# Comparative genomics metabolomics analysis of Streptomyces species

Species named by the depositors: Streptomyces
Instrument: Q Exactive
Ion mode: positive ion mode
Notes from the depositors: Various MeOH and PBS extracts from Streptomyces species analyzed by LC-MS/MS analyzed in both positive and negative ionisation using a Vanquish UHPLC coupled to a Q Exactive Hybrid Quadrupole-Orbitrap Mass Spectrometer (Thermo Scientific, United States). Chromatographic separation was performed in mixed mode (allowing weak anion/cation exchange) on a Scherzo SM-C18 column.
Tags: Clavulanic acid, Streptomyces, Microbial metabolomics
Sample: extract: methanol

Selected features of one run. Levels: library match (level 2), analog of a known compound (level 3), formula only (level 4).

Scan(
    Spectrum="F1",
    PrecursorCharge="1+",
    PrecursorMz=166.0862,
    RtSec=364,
    ions=[(120.0811, 999, "C8H10N+ loss of CH2O2"), (166.0870, 156, "C9H12NO2+ precursor"), (103.0547, 72, "C8H7+ loss of CH5NO2"), (110.0605, 42, "C6H8NO+ loss of C3H4O"), (138.0558, 39), (138.0921, 36)]
)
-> Ion formula C9H12NO2+; adduct and structure open. Estimated probability 1.00.

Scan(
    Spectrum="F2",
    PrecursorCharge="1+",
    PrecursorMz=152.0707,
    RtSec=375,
    ions=[(110.0604, 999, "C6H8NO+ loss of C2H2O"), (107.0496, 258, "C7H7O+ loss of CH3NO"), (152.0708, 218, "C8H10NO2+ precursor"), (83.0498, 196, "C5H7O+ loss of C3H3NO"), (82.0658, 133, "C5H8N+ loss of C3H2O2"), (107.0859, 65), (109.1015, 60), (92.9006, 50), (135.0806, 49), (92.9045, 48)]
)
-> Ion formula C8H10NO2+; adduct and structure open. Estimated probability 1.00.

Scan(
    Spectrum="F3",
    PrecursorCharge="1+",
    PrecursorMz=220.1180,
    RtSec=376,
    ions=[(90.0556, 999, "C3H8NO2+ loss of C6H10O3"), (220.1172, 326, "C9H18NO5+ precursor"), (202.1079, 307, "C9H16NO4+ loss of H2O"), (184.0973, 204, "C9H14NO3+ loss of 2 H2O"), (124.0760, 192, "C7H10NO+ loss of C2H8O4"), (116.0346, 188, "C4H6NO3+ loss of C5H12O2"), (103.0760, 90, "C5H11O2+ loss of C4H7NO3"), (72.0452, 88, "C3H6NO+ loss of C6H12O4"), (142.0865, 82, "C7H12NO2+ loss of C2H6O3"), (98.0243, 72, "C4H4NO2+ loss of C5H14O3")]
)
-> [M+H]+ of pantothenic acid (C9H17NO5); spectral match. CC(C)(CO)C(O)C(=O)NCCC(=O)O

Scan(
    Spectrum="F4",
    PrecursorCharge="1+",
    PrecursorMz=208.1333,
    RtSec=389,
    ions=[(208.1331, 999, "C12H18NO2+ precursor"), (149.0598, 451, "C9H9O2+ loss of C3H9N"), (119.0857, 287, "C9H11+ loss of C3H7NO2"), (131.0495, 275, "C9H7O+ loss of C3H11NO"), (103.0546, 215, "C8H7+ loss of C4H11NO2"), (107.0496, 203, "C7H7O+ loss of C5H11NO"), (184.9081, 149), (149.9402, 129), (139.0724, 119), (190.0320, 113)]
)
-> Ion formula C12H18NO2+; adduct and structure open. Estimated probability 1.00.

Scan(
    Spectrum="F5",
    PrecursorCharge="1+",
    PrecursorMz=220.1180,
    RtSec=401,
    ions=[(90.0555, 999, "C3H8NO2+ loss of C6H10O3"), (220.1178, 350, "C9H18NO5+ precursor"), (202.1074, 323, "C9H16NO4+ loss of H2O"), (184.0969, 234, "C9H14NO3+ loss of 2 H2O"), (116.0345, 177, "C4H6NO3+ loss of C5H12O2"), (124.0759, 159, "C7H10NO+ loss of C2H8O4"), (85.0654, 88, "C5H9O+ loss of C4H9NO4"), (142.0864, 83, "C7H12NO2+ loss of C2H6O3"), (98.0241, 78, "C4H4NO2+ loss of C5H14O3"), (72.0451, 76, "C3H6NO+ loss of C6H12O4")]
)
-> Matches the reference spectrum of pantothenic acid. Formula C9H17NO5, ion [M+H]+, structure CC(C)(CO)C(O)C(=O)NCCC(=O)O.

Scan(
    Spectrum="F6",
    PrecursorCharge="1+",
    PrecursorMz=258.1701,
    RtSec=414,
    ions=[(258.1703, 999, "C13H24NO4+ precursor"), (158.1176, 377, "C8H16NO2+ loss of C5H8O2"), (101.0602, 351, "C5H9O2+ loss of C8H15NO2"), (123.1171, 319, "C9H15+ loss of C4H9NO4"), (81.0704, 156, "C6H9+ loss of C7H15NO4"), (138.0552, 137, "C7H8NO2+ loss of C6H16O2"), (118.0863, 100, "C5H12NO2+ loss of C8H12O2"), (84.0814, 69, "C5H10N+ loss of C8H14O4"), (85.0654, 63, "C5H9O+ loss of C8H15NO3"), (96.0449, 28, "C5H6NO+ loss of C8H18O3")]
)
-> Ion formula C13H24NO4+; adduct and structure open. Estimated probability 0.94.

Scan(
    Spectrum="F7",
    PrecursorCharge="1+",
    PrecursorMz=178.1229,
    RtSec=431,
    ions=[(178.1227, 999, "C11H16NO+ precursor"), (119.0495, 755, "C8H7O+ loss of C3H9N"), (91.0548, 413, "C7H7+ loss of C4H9NO"), (118.8807, 233), (116.9720, 23)]
)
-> Ion formula C11H16NO+; adduct and structure open. Estimated probability 0.99.
Possible structures for C11H16NO [M]+ (probability): (2-formylphenyl)methyl-trimethylazanium, C[N+](C)(C)Cc1ccccc1C=O (0.20); (4-formylphenyl)methyl-trimethylazanium, C[N+](C)(C)Cc1ccc(C=O)cc1 (0.20); trimethyl-(2-oxo-1-phenylethyl)azanium, C[N+](C)(C)C(C=O)c1ccccc1 (0.05); trimethyl(phenacyl)azanium, C[N+](C)(C)CC(=O)c1ccccc1 (0.05); other (0.50)

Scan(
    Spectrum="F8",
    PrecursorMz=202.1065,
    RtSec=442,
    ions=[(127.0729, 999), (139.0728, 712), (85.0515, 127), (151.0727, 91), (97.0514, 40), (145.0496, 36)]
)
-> No annotation.

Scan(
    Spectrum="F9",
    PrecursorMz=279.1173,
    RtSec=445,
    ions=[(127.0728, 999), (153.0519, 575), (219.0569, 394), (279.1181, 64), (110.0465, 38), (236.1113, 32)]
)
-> Unknown.

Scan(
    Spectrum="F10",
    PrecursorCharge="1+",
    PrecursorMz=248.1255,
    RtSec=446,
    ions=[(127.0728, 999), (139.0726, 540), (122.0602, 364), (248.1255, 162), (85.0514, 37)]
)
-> Unknown.

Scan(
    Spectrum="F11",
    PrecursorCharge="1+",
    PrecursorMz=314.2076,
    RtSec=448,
    ions=[(70.0659, 999, "C4H8N+"), (215.1391, 879, "C10H19N2O3+ loss of C5H9NO"), (72.0815, 243, "C4H10N+"), (169.1337, 175, "C9H17N2O+ loss of C6H11NO3"), (197.1286, 163, "C10H17N2O2+ loss of C5H11NO2"), (314.2073, 152, "C15H28N3O4+ precursor"), (116.0710, 38), (139.0728, 36), (86.0970, 31)]
)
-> Ion C15H28N3O4+, likely [M+H]+ of C15H27N3O4; structure open. Estimated probability 0.99.
Possible structures for C15H27N3O4 [M+H]+ (probability): Val-Pro-Val, CC(C)C(N)C(=O)N1CCCC1C(=O)NC(C(=O)O)C(C)C (0.22); Pro-Val-Val, CC(C)C(NC(=O)C(NC(=O)C1CCCN1)C(C)C)C(=O)O (0.08); Val-Val-Pro, CC(C)C(N)C(=O)NC(C(=O)N1CCCC1C(=O)O)C(C)C (0.06); other (0.64)

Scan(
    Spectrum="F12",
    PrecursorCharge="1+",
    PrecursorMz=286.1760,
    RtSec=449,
    ions=[(70.0659, 999, "C4H8N+"), (127.0868, 748, "C6H11N2O+ loss of C7H13NO3"), (155.0816, 436, "C7H11N2O2+ loss of C6H13NO2"), (229.1548, 158, "C11H21N2O3+ loss of C2H3NO"), (86.0970, 112, "C5H12N+"), (286.1755, 91, "C13H24N3O4+ precursor"), (116.0709, 62, "C5H10NO2+ loss of C8H14N2O2"), (173.0918, 39), (72.0815, 38)]
)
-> Ion C13H24N3O4+, likely [M+H]+ of C13H23N3O4; structure open. Estimated probability 0.99.
Possible structures for C13H23N3O4 [M+H]+ (probability): Gly-Pro-Ile, CCC(C)C(NC(=O)C1CCCN1C(=O)CN)C(=O)O (0.16); Gly-Pro-Leu, CC(C)CC(NC(=O)C1CCCN1C(=O)CN)C(=O)O (0.10); other (0.74)

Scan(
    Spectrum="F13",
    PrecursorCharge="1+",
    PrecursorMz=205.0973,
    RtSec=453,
    ions=[(146.0600, 999, "C9H8NO+ loss of C2H5NO"), (188.0706, 882, "C11H10NO2+ loss of NH3"), (118.0653, 267, "C8H8N+ loss of C3H5NO2"), (144.0808, 193, "C10H10N+ loss of CH3NO2"), (159.0916, 99, "C10H11N2+ loss of CH2O2"), (132.0808, 82, "C9H10N+ loss of C2H3NO2"), (170.0600, 68, "C11H8NO+ loss of H2O + NH3")]
)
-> Neutral formula C11H12N2O2 ([M+H]+); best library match Tryptophan, SMILES OC(=O)C(N)Cc1c[nH]c2ccccc12. Could also be O=C(O)CNCc1c[nH]c2ccccc12.

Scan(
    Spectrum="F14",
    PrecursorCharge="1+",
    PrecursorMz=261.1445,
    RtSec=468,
    ions=[(120.0811, 999, "C8H10N+ loss of C3H11NO5"), (116.0710, 929, "C5H10NO2+ loss of C6H11NO3"), (86.0970, 297, "C5H12N+ loss of C6H9NO5"), (70.0659, 272, "C4H8N+ loss of C7H13NO5"), (120.0578, 196, "C8H8O+•"), (123.1171, 180, "C9H15+ loss of C2H6N2O5"), (102.0918, 164, "C5H12NO+ loss of C6H9NO4"), (127.0729, 150), (81.0706, 137, "C6H9+ loss of C5H12N2O5"), (202.1068, 119)]
)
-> Ion formula C11H21N2O5+; adduct and structure open. Estimated probability 0.98.

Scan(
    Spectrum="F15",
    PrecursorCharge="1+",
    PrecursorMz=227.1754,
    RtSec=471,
    ions=[(70.0659, 999, "C4H8N+ loss of C8H15NO2"), (74.0607, 514, "C3H8NO+ loss of C9H15NO"), (86.0970, 508, "C5H12N+ loss of C7H11NO2"), (72.0815, 458, "C4H10N+ loss of C8H13NO2"), (202.1073, 431), (123.1171, 281, "C9H15+ loss of C3H8N2O2"), (201.1229, 236), (120.0575, 233, "C8H8O+•"), (212.1276, 227), (145.0496, 224)]
)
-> Ion formula C12H23N2O2+; adduct and structure open. Estimated probability 0.98.

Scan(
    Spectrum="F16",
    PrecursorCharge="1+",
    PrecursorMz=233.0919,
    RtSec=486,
    ions=[(233.0924, 999, "C12H13N2O3+ precursor"), (215.0817, 672, "C12H11N2O2+ loss of H2O"), (86.0970, 150), (74.0606, 121, "C3H8NO+ loss of C9H5NO2"), (87.0446, 118, "C4H7O2+ loss of C8H6N2O"), (172.0760, 94, "C11H10NO+ loss of CH3NO2"), (205.0757, 88), (165.0436, 75), (127.0730, 65), (145.1013, 64, "C11H13+ loss of CN2O3")]
)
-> Ion C12H13N2O3+, likely [M+H]+ of C12H12N2O3; structure open. Estimated probability 0.87.
Possible structures for C12H12N2O3 [M+H]+ (probability): nalidixic acid, CCn1cc(C(=O)O)c(=O)c2ccc(C)nc21 (0.35); 4-(4-oxo-3,4-dihydroquinazolin-2-yl)butanoic acid, O=C(O)CCCc1nc2ccccc2c(=O)[nH]1 (0.04); other (0.61)

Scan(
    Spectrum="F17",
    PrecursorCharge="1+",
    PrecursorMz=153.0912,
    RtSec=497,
    ions=[(109.0652, 999, "C7H9O+ loss of C2H4O"), (113.9640, 576), (131.9743, 516), (72.9378, 468), (95.0496, 366, "C6H7O+ loss of C3H6O"), (85.0654, 326, "C5H9O+ loss of C4H4O"), (90.9482, 321), (81.0705, 320, "C6H9+ loss of C3H4O2"), (137.0598, 309, "C8H9O2+ loss of CH4"), (95.0860, 192, "C7H11+ loss of C2H2O2")]
)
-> Ion formula C9H13O2+; adduct and structure open. Estimated probability 0.95.

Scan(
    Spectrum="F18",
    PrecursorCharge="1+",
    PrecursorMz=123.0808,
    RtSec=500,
    ions=[(123.0806, 999, "C8H11O+ precursor"), (79.0185, 365, "C5H3O+ loss of C3H8"), (95.0860, 147, "C7H11+ loss of CO"), (88.0237, 130), (81.0705, 106, "C6H9+ loss of C2H2O"), (70.0133, 76), (100.0248, 44), (95.0496, 33, "C6H7O+ loss of C2H4"), (108.0573, 26), (79.0548, 22, "C6H7+ loss of C2H4O")]
)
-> Ion C8H11O+, likely [M+H]+ of C8H10O; structure open. Estimated probability 1.00.
Possible structures for C8H10O [M+H]+ (probability): 4-Ethylphenol, CCc1ccc(O)cc1 (0.03); 1-Phenylethanol, CC(O)c1ccccc1 (0.03); 2-Methylbenzyl alcohol, Cc1ccccc1CO (0.03); 2,6-Xylenol, Cc1cccc(C)c1O (0.03); other (0.88)

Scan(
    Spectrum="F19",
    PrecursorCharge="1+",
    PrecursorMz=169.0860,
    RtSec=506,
    ions=[(125.0962, 999, "C8H13O+ loss of CO2"), (111.0444, 982, "C6H7O2+ loss of C3H6O"), (107.0859, 813, "C8H11+ loss of CH2O3"), (111.0808, 781, "C7H11O+ loss of C2H2O2"), (153.0911, 699), (93.0704, 538, "C7H9+ loss of C2H4O3"), (113.0600, 484, "C6H9O2+ loss of C3H4O"), (97.0652, 448, "C6H9O+ loss of C3H4O2"), (79.0548, 378, "C6H7+ loss of C3H6O3"), (109.0652, 333, "C7H9O+ loss of C2H4O2")]
)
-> Formula C9H12O3 ([M+H]+), rings plus double bonds: 4. No structure assigned.

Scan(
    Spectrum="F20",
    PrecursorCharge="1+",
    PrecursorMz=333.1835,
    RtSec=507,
    ions=[(149.1326, 999, "C11H17+ loss of C4H12N2O4S"), (333.1865, 879, "C15H29N2O4S+ precursor"), (121.1013, 817, "C9H13+"), (123.1170, 634, "C9H15+"), (81.0704, 581, "C6H9+"), (107.0860, 549, "C8H11+"), (231.1382, 532, "C15H19O2+ loss of H10N2O2S"), (252.1412, 511), (315.1733, 376), (194.1544, 362, "C12H20NO+ loss of C3H9NO3S")]
)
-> Ion C15H29N2O4S+, likely [M+H]+ of C15H28N2O4S; structure open. Estimated probability 0.93.

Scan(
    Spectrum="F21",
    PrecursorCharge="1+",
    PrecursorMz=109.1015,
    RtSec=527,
    ions=[(109.1014, 999, "C8H13+ precursor"), (81.0704, 422, "C6H9+ loss of C2H4"), (79.0548, 167, "C6H7+ loss of C2H6"), (107.0859, 44)]
)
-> Ion formula C8H13+; adduct and structure open. Estimated probability 1.00.
Possible structures for C8H14O [M+H-H2O]+ (probability): 2-methylhepta-3,5-dien-2-ol, CC=CC=CC(C)(C)O (0.06); 4-methylhepta-3,5-dien-2-ol, CC=CC(C)=CC(C)O (0.05); other (0.89)

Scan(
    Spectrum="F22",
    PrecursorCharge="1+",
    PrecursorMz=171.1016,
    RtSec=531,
    ions=[(111.0808, 999, "C7H11O+ loss of C2H4O2"), (125.0963, 700, "C8H13O+ loss of CH2O2"), (83.0861, 519, "C6H11+ loss of C3H4O3"), (107.0859, 447, "C8H11+ loss of CH2O2 + H2O"), (93.0704, 383, "C7H9+ loss of C2H6O3"), (153.0911, 239, "C9H13O2+ loss of H2O"), (171.1010, 176, "C9H15O3+ precursor"), (99.0446, 161, "C5H7O2+ loss of C4H8O"), (97.0653, 144, "C6H9O+ loss of C3H6O2"), (113.0600, 129, "C6H9O2+ loss of C3H6O")]
)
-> Ion formula C9H15O3+; adduct and structure open. Estimated probability 1.00.

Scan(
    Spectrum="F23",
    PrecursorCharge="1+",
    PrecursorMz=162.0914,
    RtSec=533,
    ions=[(162.0913, 999, "C10H12NO+ precursor"), (120.0811, 333, "C8H10N+ loss of C2H2O"), (134.0965, 107, "C9H12N+ loss of CO"), (144.0808, 78, "C10H10N+ loss of H2O"), (118.0654, 32, "C8H8N+ loss of C2H4O"), (119.0733, 26), (117.0702, 26, "C9H9+ loss of CH3NO"), (93.0705, 26, "C7H9+ loss of C3H3NO"), (80.0501, 21, "C5H6N+ loss of C5H6O"), (147.0679, 17)]
)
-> Ion formula C10H12NO+; adduct and structure open. Estimated probability 1.00.

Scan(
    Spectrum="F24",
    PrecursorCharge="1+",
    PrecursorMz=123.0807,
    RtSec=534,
    ions=[(123.0806, 999, "C8H11O+ precursor"), (79.0185, 399, "C5H3O+ loss of C3H8"), (81.0705, 167, "C6H9+ loss of C2H2O"), (88.0237, 136), (95.0860, 115, "C7H11+ loss of CO"), (70.0133, 88), (95.0496, 57, "C6H7O+ loss of C2H4"), (79.0549, 23, "C6H7+ loss of C2H4O"), (100.0248, 23), (93.0704, 17, "C7H9+ loss of CH2O")]
)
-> Ion formula C8H11O+; adduct and structure open. Estimated probability 1.00.

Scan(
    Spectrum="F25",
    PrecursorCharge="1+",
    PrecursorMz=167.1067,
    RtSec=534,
    ions=[(109.0652, 999, "C7H9O+ loss of C3H6O"), (81.0705, 719, "C6H9+ loss of C4H6O2"), (123.0807, 603, "C8H11O+ loss of C2H4O"), (95.0861, 349, "C7H11+ loss of C3H4O2"), (123.1171, 276, "C9H15+ loss of CO2"), (109.1015, 258, "C8H13+ loss of C2H2O2"), (111.0445, 252, "C6H7O2+ loss of C4H8"), (113.0601, 181, "C6H9O2+ loss of C4H6"), (111.0808, 174, "C7H11O+ loss of C3H4O"), (79.0549, 149, "C6H7+ loss of C4H8O2")]
)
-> Ion C10H15O2+, likely [M+H]+ of C10H14O2; structure open. Estimated probability 0.75.

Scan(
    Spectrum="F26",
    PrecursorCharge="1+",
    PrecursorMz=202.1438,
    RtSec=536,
    ions=[(142.1227, 999, "C8H16NO+ loss of C2H4O2"), (86.0606, 259, "C4H8NO+ loss of C6H12O2"), (184.1333, 118, "C10H18NO2+ loss of H2O"), (160.1332, 79, "C8H18NO2+ loss of C2H2O"), (107.0859, 55, "C8H11+ loss of C2H9NO3"), (167.1066, 54, "C10H15O2+ loss of H2O + NH3"), (81.0705, 51, "C6H9+ loss of C4H11NO3"), (125.0962, 45, "C8H13O+ loss of C2H7NO2"), (130.1227, 41, "C7H16NO+ loss of C3H4O2"), (121.1014, 35)]
)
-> Ion C10H20NO3+, likely [M+H]+ of C10H19NO3; structure open. Estimated probability 0.85.

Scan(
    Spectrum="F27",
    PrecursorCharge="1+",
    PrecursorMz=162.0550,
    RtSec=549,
    ions=[(118.0654, 999, "C8H8N+ loss of CO2"), (162.0550, 510, "C9H8NO2+ precursor"), (144.0445, 194, "C9H6NO+ loss of H2O"), (134.0601, 117, "C8H8NO+ loss of CO"), (91.0548, 105, "C7H7+ loss of C2HNO2"), (116.0498, 102, "C8H6N+ loss of CH2O2")]
)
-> C9H7NO2, seen as [M+H]+. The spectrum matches Indole-3-carboxylic acid, O=C(O)c1c[nH]c2ccccc12 (MSI level 2).

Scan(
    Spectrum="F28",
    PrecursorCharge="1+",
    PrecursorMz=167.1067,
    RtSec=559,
    ions=[(123.0807, 999, "C8H11O+ loss of C2H4O"), (109.0652, 559, "C7H9O+ loss of C3H6O"), (81.0705, 345, "C6H9+ loss of C4H6O2"), (109.1015, 136, "C8H13+ loss of C2H2O2"), (111.0444, 133, "C6H7O2+ loss of C4H8"), (95.0860, 123, "C7H11+ loss of C3H4O2"), (95.0497, 107, "C6H7O+ loss of C4H8O"), (123.1169, 99, "C9H15+ loss of CO2"), (127.0755, 92, "C7H11O2+ loss of C3H4"), (151.1118, 79)]
)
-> Ion formula C10H15O2+; adduct and structure open. Estimated probability 0.99.

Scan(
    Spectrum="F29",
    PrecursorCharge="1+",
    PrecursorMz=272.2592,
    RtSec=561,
    ions=[(272.2587, 999, "C16H34NO2+ precursor"), (116.0709, 512, "C5H10NO2+ loss of C11H24"), (257.2348, 212), (110.0968, 112, "C7H12N+ loss of C9H22O2"), (70.0658, 84, "C4H8N+"), (84.0814, 80, "C5H10N+ loss of C11H24O2"), (99.0683, 67), (81.0705, 56, "C6H9+ loss of C10H25NO2"), (226.2164, 54, "C14H28NO+ loss of C2H6O"), (105.0703, 50, "C8H9+ loss of C8H25NO2")]
)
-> Ion formula C16H34NO2+; adduct and structure open. Estimated probability 0.98.
Possible structures for C16H33NO2 [M+H]+ (probability): delmopinol, CCCC(CCC)CCCC1COCCN1CCO (0.35); other (0.65)

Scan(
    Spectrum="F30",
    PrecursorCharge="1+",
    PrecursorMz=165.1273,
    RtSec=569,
    ions=[(165.1275, 999, "C11H17O+ precursor"), (107.0859, 585, "C8H11+ loss of C3H6O"), (121.1014, 427, "C9H13+ loss of C2H4O"), (95.0860, 417, "C7H11+ loss of C4H6O"), (147.1168, 402, "C11H15+ loss of H2O"), (81.0705, 344, "C6H9+ loss of C5H8O"), (123.0806, 304, "C8H11O+ loss of C3H6"), (105.0703, 281, "C8H9+ loss of C3H8O"), (119.0858, 257, "C9H11+ loss of C2H6O"), (91.0547, 241, "C7H7+ loss of C4H10O")]
)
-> Ion formula C11H17O+; adduct and structure open. Estimated probability 1.00.

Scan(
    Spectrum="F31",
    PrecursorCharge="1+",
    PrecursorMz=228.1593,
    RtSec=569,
    ions=[(182.1540, 999, "C11H20NO+ loss of CH2O2"), (165.1274, 775, "C11H17O+ loss of CH5NO2"), (147.1168, 612, "C11H15+ loss of CH7NO3"), (100.0397, 550, "C4H6NO2+ loss of C8H16O"), (114.0916, 549, "C6H12NO+ loss of C6H10O2"), (123.1170, 533, "C9H15+ loss of C3H7NO3"), (193.1223, 508, "C12H17O2+ loss of H2O + NH3"), (107.0859, 407, "C8H11+ loss of C4H11NO3"), (164.1434, 360, "C11H18N+ loss of CH2O2 + H2O"), (109.1015, 308, "C8H13+ loss of C4H9NO3")]
)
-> Ion formula C12H22NO3+; adduct and structure open. Estimated probability 1.00.

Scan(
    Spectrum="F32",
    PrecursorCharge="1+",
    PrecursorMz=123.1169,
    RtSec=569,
    ions=[(81.0705, 999, "C6H9+ loss of C3H6"), (123.1169, 559, "C9H15+ precursor"), (79.0185, 554), (95.0860, 258, "C7H11+ loss of C2H4"), (88.0237, 183), (70.0133, 134), (79.0548, 104, "C6H7+ loss of C3H8"), (100.0248, 62), (95.0496, 47), (93.0703, 30)]
)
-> Ion formula C9H15+; adduct and structure open. Estimated probability 1.00.

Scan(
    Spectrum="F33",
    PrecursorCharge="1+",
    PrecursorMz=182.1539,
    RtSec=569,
    ions=[(123.1170, 999, "C9H15+ loss of C2H5NO"), (114.0916, 901, "C6H12NO+ loss of C5H8"), (81.0705, 619, "C6H9+ loss of C5H11NO"), (182.1539, 521, "C11H20NO+ precursor"), (147.1168, 476, "C11H15+ loss of H2O + NH3"), (165.1274, 438, "C11H17O+ loss of NH3"), (107.0859, 398, "C8H11+ loss of C3H9NO"), (95.0860, 352, "C7H11+ loss of C4H9NO"), (121.1014, 273, "C9H13+ loss of C2H7NO"), (98.0605, 234, "C5H8NO+ loss of C6H12")]
)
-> Ion formula C11H20NO+; adduct and structure open. Estimated probability 0.99.

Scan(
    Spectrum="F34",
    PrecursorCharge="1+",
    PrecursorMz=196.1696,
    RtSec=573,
    ions=[(196.1697, 999, "C12H22NO+ precursor"), (112.0760, 945, "C6H10NO+ loss of C6H12"), (123.1170, 897, "C9H15+ loss of C3H7NO"), (151.1482, 634, "C11H19+ loss of CH3NO"), (95.0860, 250, "C7H11+ loss of C5H11NO"), (109.1015, 194, "C8H13+ loss of C4H9NO"), (81.0705, 191, "C6H9+ loss of C6H13NO"), (95.0496, 138, "C6H7O+ loss of C6H15N"), (84.0814, 114, "C5H10N+ loss of C7H12O"), (97.1016, 97, "C7H13+ loss of C5H9NO")]
)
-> Ion formula C12H22NO+; adduct and structure open. Estimated probability 1.00.

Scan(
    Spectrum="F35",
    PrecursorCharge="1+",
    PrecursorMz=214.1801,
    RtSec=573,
    ions=[(112.0760, 999, "C6H10NO+ loss of C6H14O"), (123.1171, 718, "C9H15+ loss of C3H9NO2"), (151.1482, 470, "C11H19+ loss of CH5NO2"), (95.0860, 307, "C7H11+ loss of C5H13NO2"), (196.1697, 228, "C12H22NO+ loss of H2O"), (81.0705, 221, "C6H9+ loss of C6H15NO2"), (85.0654, 209, "C5H9O+ loss of C7H15NO"), (109.1015, 204, "C8H13+ loss of C4H11NO2"), (95.0497, 127, "C6H7O+ loss of C6H17NO"), (84.0814, 100, "C5H10N+ loss of C7H14O2")]
)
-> Ion formula C12H24NO2+; adduct and structure open. Estimated probability 0.98.

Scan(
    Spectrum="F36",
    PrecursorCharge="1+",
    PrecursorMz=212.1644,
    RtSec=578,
    ions=[(212.1644, 999, "C12H22NO2+ precursor"), (166.1590, 853, "C11H20N+ loss of CH2O2"), (149.1325, 659, "C11H17+ loss of CH5NO2"), (83.0861, 484, "C6H11+ loss of C6H11NO2"), (81.0705, 367, "C6H9+ loss of C6H13NO2"), (93.0704, 358, "C7H9+ loss of C5H13NO2"), (167.1430, 295, "C11H19O+ loss of CH3NO"), (107.0859, 285, "C8H11+ loss of C4H11NO2"), (121.1013, 175, "C9H13+ loss of C3H9NO2"), (97.0652, 165, "C6H9O+ loss of C6H13NO")]
)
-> Ion formula C12H22NO2+; adduct and structure open. Estimated probability 1.00.

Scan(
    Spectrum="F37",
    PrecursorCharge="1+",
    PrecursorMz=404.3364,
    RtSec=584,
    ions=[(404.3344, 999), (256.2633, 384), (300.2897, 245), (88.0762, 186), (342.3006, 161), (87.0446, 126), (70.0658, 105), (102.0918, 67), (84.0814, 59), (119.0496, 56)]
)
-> Unassigned.

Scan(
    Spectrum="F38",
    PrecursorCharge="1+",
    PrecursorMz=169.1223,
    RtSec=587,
    ions=[(109.0652, 999, "C7H9O+ loss of C3H8O"), (81.0705, 870, "C6H9+ loss of C4H8O2"), (123.0807, 697, "C8H11O+ loss of C2H6O"), (141.1274, 523, "C9H17O+ loss of CO"), (95.0860, 490, "C7H11+ loss of C3H6O2"), (109.1015, 369, "C8H13+ loss of C2H4O2"), (123.1170, 347, "C9H15+ loss of CH2O2"), (99.0809, 234, "C6H11O+ loss of C4H6O"), (71.0498, 228, "C4H7O+ loss of C6H10O"), (111.0445, 220, "C6H7O2+ loss of C4H10")]
)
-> Ion formula C10H17O2+; adduct and structure open. Estimated probability 1.00.
